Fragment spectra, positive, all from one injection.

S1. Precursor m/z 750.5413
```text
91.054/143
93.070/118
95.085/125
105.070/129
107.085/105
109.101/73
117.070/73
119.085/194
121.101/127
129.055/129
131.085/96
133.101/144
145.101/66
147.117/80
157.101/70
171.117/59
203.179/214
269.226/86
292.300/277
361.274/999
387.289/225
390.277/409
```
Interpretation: Ion formula C43H77NO7P+; adduct and structure open. Likely class: Glycerophospholipids. Retention time: 1217 s.
Annotated peaks: 91.054 C7H7+; 93.070 C7H9+; 95.085 C7H11+; 105.070 C8H9+; 107.085 C8H11+; 109.101 C8H13+; 117.070 C9H9+; 119.085 C9H11+; 121.101 C9H13+; 129.055 C6H9O3+; 131.085 C10H11+; 133.101 C10H13+; 145.101 C11H13+; 147.117 C11H15+; 157.101 C12H13+; 171.117 C13H15+; 203.179 C15H23+; 269.226 C20H29+; 292.300 C20H38N+; 361.274 C23H37O3+; 387.289 C25H39O3+; 390.277 C20H41NO4P+

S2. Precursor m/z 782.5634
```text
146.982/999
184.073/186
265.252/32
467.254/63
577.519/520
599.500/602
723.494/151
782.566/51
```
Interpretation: Lipid PC 34:1 (C42H82NO8P, [M+Na]+); chains and positions are not fixed. Retention time: 1230 s.
Annotated peaks: 146.982 C2H5NaO4P+; 467.254 C23H41NaO6P+; 599.500 C37H68NaO4+; 723.494 C39H73NaO8P+ (loss of C3H9N); 782.566 C42H82NNaO8P+ precursor

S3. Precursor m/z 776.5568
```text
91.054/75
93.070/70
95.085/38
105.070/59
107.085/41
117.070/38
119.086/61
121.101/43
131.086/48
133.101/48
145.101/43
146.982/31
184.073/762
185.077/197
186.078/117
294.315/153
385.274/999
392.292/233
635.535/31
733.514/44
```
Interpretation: Ion formula C45H79NO7P+; adduct and structure open. Likely class: Glycerophospholipids. Retention time: 1297 s.
Annotated peaks: 91.054 C7H7+; 93.070 C7H9+; 105.070 C8H9+; 107.085 C8H11+; 119.086 C9H11+; 121.101 C9H13+; 131.086 C10H11+; 133.101 C10H13+; 145.101 C11H13+; 184.073 C5H15NO4P+; 294.315 C20H40N+; 385.274 C25H37O3+; 392.292 C20H43NO4P+; 733.514 C43H74O7P+ (loss of C2H5N)

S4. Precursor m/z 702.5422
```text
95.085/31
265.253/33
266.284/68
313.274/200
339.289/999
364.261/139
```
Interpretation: C39H77NO7P+; most likely C39H76NO7P as [M+H]+. No structure assigned. Likely class: Glycerophospholipids. Retention time: 1303 s.
Annotated peaks: 266.284 C18H36N+; 313.274 C19H37O3+; 339.289 C21H39O3+; 364.261 C18H39NO4P+

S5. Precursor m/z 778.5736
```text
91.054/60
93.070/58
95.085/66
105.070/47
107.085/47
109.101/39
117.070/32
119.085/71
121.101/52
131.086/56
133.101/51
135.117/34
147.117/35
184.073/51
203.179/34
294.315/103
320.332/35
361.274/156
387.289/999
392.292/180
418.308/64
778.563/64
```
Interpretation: Ion formula C45H81NO7P+; adduct and structure open. Likely class: Glycerophospholipids. Retention time: 1318 s.
Annotated peaks: 91.054 C7H7+; 93.070 C7H9+; 95.085 C7H11+; 105.070 C8H9+; 107.085 C8H11+; 119.085 C9H11+; 121.101 C9H13+; 131.086 C10H11+; 133.101 C10H13+; 184.073 C5H15NO4P+; 294.315 C20H40N+; 361.274 C23H37O3+; 387.289 C25H39O3+; 392.292 C20H43NO4P+; 418.308 C22H45NO4P+

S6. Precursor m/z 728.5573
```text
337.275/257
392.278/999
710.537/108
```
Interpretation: Ion formula C41H79NO7P+; adduct and structure open. Likely class: Glycerophospholipids. Retention time: 1322 s.
Annotated peaks: 337.275 C21H37O3+; 392.278 C23H38NO4+

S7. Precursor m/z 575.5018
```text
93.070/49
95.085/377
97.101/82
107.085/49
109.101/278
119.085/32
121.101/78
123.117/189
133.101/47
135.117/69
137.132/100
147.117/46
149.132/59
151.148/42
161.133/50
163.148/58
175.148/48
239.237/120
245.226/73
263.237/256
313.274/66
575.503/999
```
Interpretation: Ion formula C37H67O4+; adduct and structure open. Likely class: Glycerolipids. Retention time: 1339 s.
Annotated peaks: 93.070 C7H9+; 95.085 C7H11+; 97.101 C7H13+; 107.085 C8H11+; 109.101 C8H13+; 119.085 C9H11+; 121.101 C9H13+; 123.117 C9H15+; 133.101 C10H13+; 135.117 C10H15+; 137.132 C10H17+; 147.117 C11H15+; 149.132 C11H17+; 151.148 C11H19+; 161.133 C12H17+; 163.148 C12H19+; 175.148 C13H19+; 239.237 C16H31O+; 245.226 C18H29+; 263.237 C18H31O+; 313.274 C19H37O3+; 575.503 C37H67O4+ precursor

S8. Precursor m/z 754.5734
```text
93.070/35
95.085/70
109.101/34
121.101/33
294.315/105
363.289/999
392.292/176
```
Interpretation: Ion formula C43H81NO7P+; adduct and structure open. Likely class: Glycerophospholipids. Retention time: 1341 s.
Annotated peaks: 95.085 C7H11+; 294.315 C20H40N+; 363.289 C23H39O3+; 392.292 C20H43NO4P+

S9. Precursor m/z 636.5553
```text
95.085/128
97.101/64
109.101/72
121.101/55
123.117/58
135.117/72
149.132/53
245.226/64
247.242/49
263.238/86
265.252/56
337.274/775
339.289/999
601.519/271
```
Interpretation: Level 3: DG 18:1_18:2 | C39H70O5 | [M+NH4]+. Retention time: 1343 s.
Annotated peaks: 95.085 C7H11+; 97.101 C7H13+; 109.101 C8H13+; 121.101 C9H13+; 123.117 C9H15+; 135.117 C10H15+; 149.132 C11H17+; 245.226 C18H29+; 247.242 C18H31+; 263.238 C18H31O+; 265.252 C18H33O+; 337.274 C21H37O3+; 339.289 C21H39O3+; 601.519 C39H69O4+ (loss of H2O + NH3)

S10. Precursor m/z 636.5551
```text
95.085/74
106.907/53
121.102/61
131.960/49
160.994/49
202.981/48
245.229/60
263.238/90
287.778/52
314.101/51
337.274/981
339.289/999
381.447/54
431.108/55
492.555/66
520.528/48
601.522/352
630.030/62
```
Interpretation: Fragments are those of a diacylglycerol. Mass fits DG 18:1_18:2, C39H70O5, as [M+NH4]+. Chain lengths come from the fragments; sn-positions and double-bond positions are open. Retention time: 1351 s.
Annotated peaks: 95.085 C7H11+; 121.102 C9H13+; 263.238 C18H31O+; 337.274 C21H37O3+; 339.289 C21H39O3+; 381.447 C27H57+

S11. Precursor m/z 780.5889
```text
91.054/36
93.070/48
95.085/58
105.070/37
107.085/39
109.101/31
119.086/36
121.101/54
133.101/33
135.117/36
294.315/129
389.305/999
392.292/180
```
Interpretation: Ion formula C45H83NO7P+; adduct and structure open. Likely class: Glycerophospholipids. Retention time: 1362 s.
Annotated peaks: 93.070 C7H9+; 95.085 C7H11+; 121.101 C9H13+; 294.315 C20H40N+; 389.305 C25H41O3+; 392.292 C20H43NO4P+

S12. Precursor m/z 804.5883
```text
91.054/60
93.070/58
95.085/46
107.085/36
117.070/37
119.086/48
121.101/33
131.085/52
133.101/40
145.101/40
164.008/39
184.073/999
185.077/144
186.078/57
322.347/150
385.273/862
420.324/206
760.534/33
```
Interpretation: Ion formula C47H83NO7P+; adduct and structure open. Likely class: Glycerophospholipids. Retention time: 1367 s.
Annotated peaks: 91.054 C7H7+; 93.070 C7H9+; 95.085 C7H11+; 119.086 C9H11+; 131.085 C10H11+; 133.101 C10H13+; 184.073 C5H15NO4P+; 322.347 C22H44N+; 385.273 C25H37O3+; 420.324 C22H47NO4P+

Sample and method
Source: Homo sapiens
Instrument: LTQ Velos ETD
Method: LC-MS/MS lipidomics positive mode
Clinical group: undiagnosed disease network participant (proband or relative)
Material: blood plasma
Dataset: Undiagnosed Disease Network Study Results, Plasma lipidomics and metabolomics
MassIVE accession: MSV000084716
